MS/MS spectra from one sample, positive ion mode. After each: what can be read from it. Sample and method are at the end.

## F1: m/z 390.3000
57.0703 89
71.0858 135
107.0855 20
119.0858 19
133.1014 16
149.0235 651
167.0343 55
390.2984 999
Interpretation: Tentative composition C24H40NO3+. Retention 4.2 min.
Peak formulas, by exact mass: 57.0703 = C4H9+; 71.0858 = C5H11+; 149.0235 = C8H5O3+; 390.2984 = C24H40NO3+ (precursor)

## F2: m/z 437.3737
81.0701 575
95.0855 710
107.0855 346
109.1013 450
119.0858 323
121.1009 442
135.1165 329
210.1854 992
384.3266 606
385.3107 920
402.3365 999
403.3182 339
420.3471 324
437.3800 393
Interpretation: Formula only (level 4): C26H48N2O3, [M+H]+. Retention 4.4 min.
Peak formulas, by exact mass: 81.0701 = C6H9+; 95.0855 = C7H11+; 107.0855 = C8H11+; 109.1013 = C8H13+; 119.0858 = C9H11+; 121.1009 = C9H13+; 135.1165 = C10H15+; 210.1854 = C13H24NO+; 384.3266 = C26H42NO+ loss of 2 H2O + NH3; 402.3365 = C26H44NO2+ loss of H2O + NH3; 420.3471 = C26H46NO3+ loss of NH3

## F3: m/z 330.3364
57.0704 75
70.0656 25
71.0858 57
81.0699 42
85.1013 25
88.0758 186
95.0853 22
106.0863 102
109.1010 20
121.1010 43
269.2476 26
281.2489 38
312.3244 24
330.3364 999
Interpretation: Composition C20H44NO2+; not identified further. Retention 4.5 min.
Peak formulas, by exact mass: 57.0704 = C4H9+; 71.0858 = C5H11+; 81.0699 = C6H9+; 85.1013 = C6H13+; 95.0853 = C7H11+; 109.1010 = C8H13+; 121.1010 = C9H13+; 330.3364 = C20H44NO2+ (precursor)

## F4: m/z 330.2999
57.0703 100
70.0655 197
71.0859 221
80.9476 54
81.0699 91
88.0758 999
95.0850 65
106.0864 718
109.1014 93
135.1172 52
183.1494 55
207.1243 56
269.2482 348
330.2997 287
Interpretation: Level 3: related to the [M+H]+ ion of Lauryl diethanolamide, CCCCCCCCCCCC(=O)N(CCO)CCO, with +C3H6 (+42.0470 Da). Formula C19H39NO3, [M+H]+. The formula is firmer than the structure. Retention 4.6 min.
Peak formulas, by exact mass: 57.0703 = C4H9+; 70.0655 = C4H8N+; 71.0859 = C5H11+; 81.0699 = C6H9+; 88.0758 = C4H10NO+; 95.0850 = C7H11+; 106.0864 = C4H12NO2+; 109.1014 = C8H13+; 269.2482 = C17H33O2+ loss of C2H7NO; 330.2997 = C19H40NO3+ (precursor)

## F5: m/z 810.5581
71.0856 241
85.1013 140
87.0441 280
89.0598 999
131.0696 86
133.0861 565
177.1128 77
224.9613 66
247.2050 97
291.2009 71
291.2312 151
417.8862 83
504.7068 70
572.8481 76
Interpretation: Ion C41H80NO14+, likely [M+NH4]+ of C41H76O14; structure open. Retention 4.7 min.
Peak formulas, by exact mass: 71.0856 = C5H11+; 85.1013 = C6H13+; 87.0441 = C4H7O2+; 89.0598 = C4H9O2+; 131.0696 = C6H11O3+; 133.0861 = C6H13O3+; 177.1128 = C8H17O4+; 247.2050 = C17H27O+; 291.2312 = C19H31O2+
Structure candidates for C41H76O14 [M+NH4]+, most likely first: 44% CCCCCCCCCc1ccc(OCCOCCOCCOCCOCCOCCOCCOCCOCCOCCOCCOCCOCCO)cc1; 4% CCCCCC(C)(CC)c1ccc(OCCOCCOCCOCCOCCOCCOCCOCCOCCOCCOCCOCCOCCO)cc1; 4% CCCCCCC(C)(C)c1ccc(OCCOCCOCCOCCOCCOCCOCCOCCOCCOCCOCCOCCOCCO)cc1; 3% CCC(C)CCC(CC)c1ccc(OCCOCCOCCOCCOCCOCCOCCOCCOCCOCCOCCOCCOCCO)cc1; 45% other

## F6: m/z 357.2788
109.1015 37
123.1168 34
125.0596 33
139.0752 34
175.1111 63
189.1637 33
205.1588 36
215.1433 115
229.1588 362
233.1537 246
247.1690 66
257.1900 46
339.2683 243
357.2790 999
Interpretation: Composition C24H37O2+; not identified further. Retention 5.5 min.
Peak formulas, by exact mass: 109.1015 = C8H13+; 123.1168 = C9H15+; 125.0596 = C7H9O2+; 139.0752 = C8H11O2+; 175.1111 = C12H15O+; 189.1637 = C14H21+; 205.1588 = C14H21O+; 215.1433 = C15H19O+; 229.1588 = C16H21O+; 233.1537 = C15H21O2+; 247.1690 = C16H23O2+; 257.1900 = C18H25O+; 339.2683 = C24H35O+ loss of H2O; 357.2790 = C24H37O2+ (precursor)

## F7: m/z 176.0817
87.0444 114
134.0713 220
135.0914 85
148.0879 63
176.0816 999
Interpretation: Ion C9H10N3O+, likely [M+H]+ of C9H9N3O; structure open. Retention 6.1 min.
Peak formulas, by exact mass: 134.0713 = C7H8N3+ loss of C2H2O; 148.0879 = C8H10N3+ loss of CO; 176.0816 = C9H10N3O+ (precursor)

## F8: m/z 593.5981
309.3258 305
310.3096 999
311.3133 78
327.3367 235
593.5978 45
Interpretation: Composition C38H77N2O2+; not identified further. Retention 7.1 min.
Peak formulas, by exact mass: 309.3258 = C20H41N2+; 310.3096 = C20H40NO+; 327.3367 = C20H43N2O+; 593.5978 = C38H77N2O2+ (precursor)

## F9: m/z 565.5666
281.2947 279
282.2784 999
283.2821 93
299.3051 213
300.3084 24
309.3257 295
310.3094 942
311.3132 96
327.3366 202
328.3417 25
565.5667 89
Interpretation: Composition C36H73N2O2+; not identified further. Class: Fatty Acyls. Retention 7.2 min.
Peak formulas, by exact mass: 281.2947 = C18H37N2+; 282.2784 = C18H36NO+; 299.3051 = C18H39N2O+; 309.3257 = C20H41N2+; 310.3094 = C20H40NO+; 327.3366 = C20H43N2O+; 565.5667 = C36H73N2O2+ (precursor)

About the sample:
Source given for the study: environmental samples
Acquired on: Q Exactive
Preparation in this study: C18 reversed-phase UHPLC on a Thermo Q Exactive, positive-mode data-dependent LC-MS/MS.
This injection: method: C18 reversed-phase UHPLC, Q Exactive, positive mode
Data set: EMP 500 Metabolomics
